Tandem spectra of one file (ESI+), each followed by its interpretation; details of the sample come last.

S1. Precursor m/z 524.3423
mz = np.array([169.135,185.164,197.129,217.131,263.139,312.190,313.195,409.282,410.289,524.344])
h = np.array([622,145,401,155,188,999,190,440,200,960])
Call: C26H46N5O6+; most likely C26H45N5O6 as [M+H]+. No structure assigned. Class: Polypeptides. Observed at 174 s.
Candidates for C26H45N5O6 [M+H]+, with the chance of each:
0.13 CC(C)CC(NC(=O)C(N)C(C)C)C(=O)N1CCCC1C(=O)NC(C(=O)N1CCCC1C(=O)O)C(C)C
0.03 CCC(C)C(NC(=O)C(N)C(C)C)C(=O)N1CCCC1C(=O)NC(C(=O)N1CCCC1C(=O)O)C(C)C (in silico)
0.84 not listed

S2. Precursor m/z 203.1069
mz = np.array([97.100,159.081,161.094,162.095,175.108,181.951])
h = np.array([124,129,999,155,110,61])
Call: Ion formula C13H15O2+; adduct and structure open. Observed at 365 s.

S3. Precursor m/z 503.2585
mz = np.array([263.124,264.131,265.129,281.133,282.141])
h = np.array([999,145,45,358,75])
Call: Ion formula C26H40NaO8+; adduct and structure open. Observed at 298 s.

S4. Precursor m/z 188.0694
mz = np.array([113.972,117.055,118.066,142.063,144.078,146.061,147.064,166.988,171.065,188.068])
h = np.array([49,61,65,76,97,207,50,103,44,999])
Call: Main product ions: 146.061 C9H8NO+, 142.063 C10H8N+. Ion formula C11H10NO2+; adduct and structure open. Observed at 76 s.

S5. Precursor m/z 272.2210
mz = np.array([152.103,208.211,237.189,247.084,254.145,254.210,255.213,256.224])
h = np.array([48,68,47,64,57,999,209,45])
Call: Ion formula C15H30NO3+; adduct and structure open. Observed at 283 s.
Candidates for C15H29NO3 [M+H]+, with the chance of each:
0.15 CCCCCC(O)C=CCNCCCCCC(=O)O
0.85 not listed

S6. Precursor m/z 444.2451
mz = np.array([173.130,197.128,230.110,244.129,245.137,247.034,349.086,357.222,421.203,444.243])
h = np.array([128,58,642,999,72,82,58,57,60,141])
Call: Fragment formulas: 245.137 C12H21O5+, 244.129 C10H18N3O4+, 197.128 C10H17N2O2+, 173.130 C8H17N2O2+. C19H34N5O7+; most likely C19H33N5O7 as [M+H]+. No structure assigned. Observed at 107 s.
Candidates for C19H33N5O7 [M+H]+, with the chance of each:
0.09 CCC(C)C(NC(=O)C(N)CO)C(=O)N1CCCC1C(=O)NC(CCC(N)=O)C(=O)O (in silico)
0.06 CC(C)CC(NC(=O)C(N)CO)C(=O)N1CCCC1C(=O)NC(CCC(N)=O)C(=O)O (in silico)
0.85 not listed

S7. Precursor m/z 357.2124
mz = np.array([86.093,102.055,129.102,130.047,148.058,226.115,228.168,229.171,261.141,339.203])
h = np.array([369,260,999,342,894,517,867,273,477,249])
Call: Fragment formulas: 228.168 C11H22N3O2+, 129.102 C6H13N2O+. Ion formula C16H29N4O5+; adduct and structure open. Observed at 136 s.

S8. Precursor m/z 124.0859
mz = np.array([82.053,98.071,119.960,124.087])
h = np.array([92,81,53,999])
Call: C6H10N3+; most likely C6H9N3 as [M+H]+. No structure assigned. Observed at 498 s.
Candidates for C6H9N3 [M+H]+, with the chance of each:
0.35 Ampyzine, CN(C)c1cnccn1
0.07 2,3,5,6-tetrahydroimidazo[1,2-a]pyrimidine, C1=NC2=NCCN2CC1
0.58 not listed

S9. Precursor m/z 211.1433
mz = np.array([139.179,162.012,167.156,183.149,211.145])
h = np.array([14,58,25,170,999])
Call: Ion formula C11H19N2O2+; adduct and structure open. Class: Carboxylic acids and derivatives. May be an in-source fragment. Observed at 144 s.

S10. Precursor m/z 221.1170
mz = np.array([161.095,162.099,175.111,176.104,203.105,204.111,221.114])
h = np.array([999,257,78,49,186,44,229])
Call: Peaks explained: 203.105 C13H15O2+, 175.111 C12H15O+, 161.095 C11H13O+. Ion formula C13H17O3+; adduct and structure open. Observed at 367 s.

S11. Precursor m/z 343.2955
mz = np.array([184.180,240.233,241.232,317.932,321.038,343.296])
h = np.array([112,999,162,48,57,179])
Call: Ion formula C19H39N2O3+; adduct and structure open. Observed at 277 s.

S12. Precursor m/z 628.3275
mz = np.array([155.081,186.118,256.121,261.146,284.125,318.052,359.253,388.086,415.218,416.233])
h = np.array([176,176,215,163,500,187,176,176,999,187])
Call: No annotation. Observed at 151 s.

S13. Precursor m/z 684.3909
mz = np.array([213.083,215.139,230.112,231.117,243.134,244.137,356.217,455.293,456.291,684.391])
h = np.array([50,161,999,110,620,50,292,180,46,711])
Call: Peaks explained: 215.139 C10H19N2O3+, 213.083 C4H13N4O6+. C31H54N7O10+; most likely C31H53N7O10 as [M+H]+. No structure assigned. Class: Carboxylic acids and derivatives. Observed at 168 s.

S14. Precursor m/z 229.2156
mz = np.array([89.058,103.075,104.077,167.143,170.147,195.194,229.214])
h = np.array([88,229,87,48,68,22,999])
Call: C14H29O2+; most likely C14H28O2 as [M+H]+. No structure assigned. Observed at 419 s.
Candidates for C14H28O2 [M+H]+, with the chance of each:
0.43 Ethyl dodecanoate, CCCCCCCCCCCC(=O)OCC
0.09 Dodecyl acetate, CCCCCCCCCCCCOC(C)=O
0.05 7-methyloctyl pentanoate, CCCCC(=O)OCCCCCCC(C)C
0.04 Nonyl isovalerate, CCCCCCCCCOC(=O)CC(C)C
0.39 not listed

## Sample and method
Organism: Staphylococcus aureus
Acquired on: maXis
Sample metadata: clinical group: atopic dermatitis; extract: ethyl acetate/methanol 50/50, SPE Oasis HLB; material: bacterial isolate extract
Project: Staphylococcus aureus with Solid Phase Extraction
